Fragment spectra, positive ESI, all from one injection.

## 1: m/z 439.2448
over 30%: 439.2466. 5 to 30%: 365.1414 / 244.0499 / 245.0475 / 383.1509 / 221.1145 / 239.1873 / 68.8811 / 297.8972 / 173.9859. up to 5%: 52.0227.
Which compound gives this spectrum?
Unassigned. RT = 361 s

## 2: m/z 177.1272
over 30%: 177.1275 [C12H17O+ precursor] / 93.0699 [C7H9+] / 159.1169 [C12H15+]. 5 to 30%: 81.0700 [C6H9+] / 79.0544 [C6H7+] / 67.0546 [C5H7+] / 91.0542 [C7H7+] / 131.0855 [C10H11+] / 133.1012 [C10H13+] / 117.0699 [C9H9+] / 149.1326 [C11H17+] / 121.1012 [C9H13+] / 83.0857 [C6H11+] / 107.0856 [C8H11+] / 97.0649 [C6H9O+] / 95.0855 [C7H11+] / 105.0699 [C8H9+] / 95.0491 [C6H7O+] / 135.1168 [C10H15+] / 109.0649 [C7H9O+]. up to 5%: 99.0804 [C6H11O+] / 111.0805 [C7H11O+] / 135.0805 [C9H11O+] / 69.0702 [C5H9+] / 107.0491 [C7H7O+].
Annotation?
Composition C12H17O+; not identified further. Confidence 1.00. RT = 355 s

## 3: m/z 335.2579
over 30%: 335.2582 [C21H35O3+ precursor] / 95.0856 [C7H11+] / 81.0701 [C6H9+] / 67.0546 [C5H7+] / 109.1013 [C8H13+] / 93.0700 [C7H9+] / 121.1013 [C9H13+] / 107.0856 [C8H11+] / 243.2108 [C18H27+] / 79.0545 [C6H7+]. 5 to 30%: 135.1170 [C10H15+] / 57.0341 [C3H5O+] / 133.1013 [C10H13+] / 119.0856 [C9H11+] / 261.2215 [C18H29O+] / 105.0700 [C8H9+] / 131.0856 [C10H11+] / 149.1328 [C11H17+] / 145.1016 [C11H13+] / 123.1168 [C9H15+] / 159.1170 [C12H15+] / 91.0542 [C7H7+] / 187.1483 [C14H19+] / 147.1171 [C11H15+] / 69.0703 [C5H9+] / 161.1328 [C12H17+] / 83.0859 [C6H11+] / 129.0550 [C6H9O3+] / 173.1332 [C13H17+] / 163.1480 [C12H19+] / 137.1324 [C10H17+] / 317.2480 [C21H33O2+] / 175.1483 [C13H19+] / 55.0547 [C4H7+] / 117.0697 [C9H9+] / 97.1011 [C7H13+].
What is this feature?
Composition C21H35O3+; not identified further. Confidence 1.00. RT = 362 s

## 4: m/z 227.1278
over 30%: 227.1280 [C12H19O4+ precursor] / 125.0962 [C8H13O+] / 97.1012 [C7H13+] / 189.1123 [C9H17O4+]. 5 to 30%: 67.0546 [C5H7+] / 107.0855 [C8H11+] / 55.0548 [C4H7+] / 83.0857 [C6H11+] / 79.0544 [C6H7+] / 135.0803 [C9H11O+] / 81.0701 [C6H9+] / 171.1016 [C9H15O3+] / 109.1011 [C8H13+] / 93.0700 [C7H9+]. up to 5%: 153.0910 [C9H13O2+] / 69.0701 [C5H9+] / 143.1063 [C8H15O2+] / 69.0337 [C4H5O+] / 117.0698 [C9H9+] / 126.0996.
Annotation?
Composition C12H19O4+; not identified further. Confidence 1.00. RT = 355 s

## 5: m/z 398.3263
over 30%: 85.0286 [C4H5O2+] / 398.3269 [C23H44NO4+ precursor]. 5 to 30%: 60.0812 [C3H10N+]. up to 5%: 309.1674 / 57.0339 [C3H5O+].
What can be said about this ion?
acylcarnitine; CAR 16:1; C23H43NO4; [M+H]+. Double-bond position and branching are not determined. RT = 362 s

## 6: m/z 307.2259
over 30%: 165.1276 [C11H17O+] / 307.2270 [C19H31O3+ precursor]. 5 to 30%: 109.0649 [C7H9O+] / 289.2165 [C19H29O2+] / 95.0856 [C7H11+] / 81.0700 [C6H9+] / 275.2011 [C18H27O2+] / 251.1644 [C15H23O3+] / 71.0860 [C5H11+] / 119.0856 [C9H11+] / 137.0964 [C9H13O+] / 93.0700 [C7H9+] / 69.0702 [C5H9+] / 173.1329 [C13H17+] / 95.0491 [C6H7O+] / 99.0806 [C6H11O+] / 105.0701 [C8H9+] / 109.1014 [C8H13+] / 107.0855 [C8H11+] / 133.1009 [C10H13+] / 145.1010 [C11H13+] / 177.1280 [C12H17O+] / 191.1436 [C13H19O+] / 261.2213 [C18H29O+] / 97.0648 [C6H9O+] / 67.0546 [C5H7+]. up to 5%: 147.1171 [C11H15+] / 121.1012 [C9H13+] / 79.0544 [C6H7+] / 163.1117 [C11H15O+] / 149.0961 [C10H13O+].
Best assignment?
Composition C19H31O3+; not identified further. Confidence 1.00. RT = 361 s.
Chance of each structure for C19H30O3 [M+H]+: 9-(3-methyl-5-pentylfuran-2-yl)non-8-enoic acid, CCCCCc1cc(C)c(C=CCCCCCCC(=O)O)o1 (0.17); other (0.83)

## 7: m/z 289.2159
over 30%: 289.2162 [C19H29O2+ precursor] / 105.0700 [C8H9+] / 119.0857 [C9H11+]. 5 to 30%: 133.1013 [C10H13+] / 147.1167 [C11H15+] / 177.1273 [C12H17O+] / 107.0857 [C8H11+] / 95.0855 [C7H11+] / 81.0701 [C6H9+] / 93.0700 [C7H9+] / 145.1011 [C11H13+] / 261.2214 [C18H29O+] / 159.1167 [C12H15+] / 161.1322 [C12H17+] / 55.0547 [C4H7+] / 163.1123 [C11H15O+] / 69.0702 [C5H9+] / 79.0544 [C6H7+] / 91.0540 [C7H7+] / 121.0647 [C8H9O+] / 173.1322 [C13H17+] / 131.0858 [C10H11+] / 135.0805 [C9H11O+] / 121.1012 [C9H13+] / 83.0858 [C6H11+] / 67.0547 [C5H7+] / 239.1785 / 257.1893 [C18H25O+]. up to 5%: 163.0757 [C10H11O2+] / 187.1477 [C14H19+] / 117.0702 [C9H9+] / 109.0652 [C7H9O+] / 183.1176 / 175.1122 [C12H15O+] / 97.1016 [C7H13+] / 175.1483 [C13H19+].
Best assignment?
Composition C19H29O2+; not identified further. Confidence 1.00. RT = 363 s

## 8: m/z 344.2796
over 30%: 125.0962 [C8H13O+] / 203.1273 [C10H19O4+] / 97.1012 [C7H13+] / 277.2157 [C18H29O2+] / 107.0854 [C8H11+]. 5 to 30%: 99.0806 [C6H11O+] / 83.0856 [C6H11+] / 71.0858 [C5H11+] / 157.1228 [C9H17O2+] / 309.2420 [C19H33O3+] / 153.0915 [C9H13O2+] / 67.0545 [C5H7+] / 151.1116 [C10H15O+] / 109.1015 [C8H13+] / 69.0703 [C5H9+] / 135.0798 [C9H11O+] / 81.0702 [C6H9+] / 55.0547 [C4H7+] / 234.0546 / 259.2052 [C18H27O+] / 93.0703 [C7H9+] / 139.0753 [C8H11O2+].
What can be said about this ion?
Composition C19H38NO4+; not identified further. Confidence 0.97. RT = 367 s

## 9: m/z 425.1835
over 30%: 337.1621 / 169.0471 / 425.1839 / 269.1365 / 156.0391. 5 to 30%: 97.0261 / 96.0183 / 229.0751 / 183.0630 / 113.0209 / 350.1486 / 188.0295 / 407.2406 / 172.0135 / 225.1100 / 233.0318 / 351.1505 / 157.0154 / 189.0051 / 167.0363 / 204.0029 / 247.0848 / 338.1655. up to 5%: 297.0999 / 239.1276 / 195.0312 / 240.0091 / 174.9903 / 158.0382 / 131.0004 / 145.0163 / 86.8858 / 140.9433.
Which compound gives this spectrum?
No annotation. RT = 366 s

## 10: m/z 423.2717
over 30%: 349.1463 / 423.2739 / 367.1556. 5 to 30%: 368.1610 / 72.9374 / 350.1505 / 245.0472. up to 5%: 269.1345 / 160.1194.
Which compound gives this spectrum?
Unassigned. RT = 366 s

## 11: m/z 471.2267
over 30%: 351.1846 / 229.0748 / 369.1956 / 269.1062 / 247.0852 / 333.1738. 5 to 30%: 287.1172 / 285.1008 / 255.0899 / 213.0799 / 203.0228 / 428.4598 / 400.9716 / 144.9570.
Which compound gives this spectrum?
No annotation. RT = 363 s

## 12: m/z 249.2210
over 30%: 249.2213 [C17H29O+ precursor] / 81.0701 [C6H9+] / 95.0856 [C7H11+] / 67.0546 [C5H7+]. 5 to 30%: 93.0699 [C7H9+] / 69.0703 [C5H9+] / 109.1013 [C8H13+] / 81.0338 [C5H5O+] / 151.1120 [C10H15O+] / 133.1010 [C10H13+] / 95.0492 [C6H7O+] / 79.0543 [C6H7+] / 107.0856 [C8H11+] / 121.1010 [C9H13+] / 135.1169 [C10H15+] / 231.2112 [C17H27+] / 91.0541 [C7H7+] / 165.1280 [C11H17O+] / 105.0698 [C8H9+] / 55.0547 [C4H7+] / 107.0491 [C7H7O+] / 119.0857 [C9H11+] / 161.1326 [C12H17+] / 109.0649 [C7H9O+] / 123.1169 [C9H15+] / 97.1011 [C7H13+] / 83.0856 [C6H11+] / 175.1475 [C13H19+]. up to 5%: 83.0494 [C5H7O+] / 137.0961 [C9H13O+] / 147.1167 [C11H15+] / 97.0650 [C6H9O+] / 57.0703 [C4H9+] / 117.0699 [C9H9+] / 149.1326 [C11H17+] / 123.0807 [C8H11O+].
Which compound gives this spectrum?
Composition C17H29O+; not identified further. Confidence 1.00. RT = 360 s

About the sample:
Source: Mus musculus
Acquired on: Q Exactive
Preparation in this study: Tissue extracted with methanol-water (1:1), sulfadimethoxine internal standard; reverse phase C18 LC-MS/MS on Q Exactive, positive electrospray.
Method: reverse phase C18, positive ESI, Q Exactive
Extract: methanol-water (1:1)
Material: gallbladder
Title: ABX 3D Mouse Plates 1-16
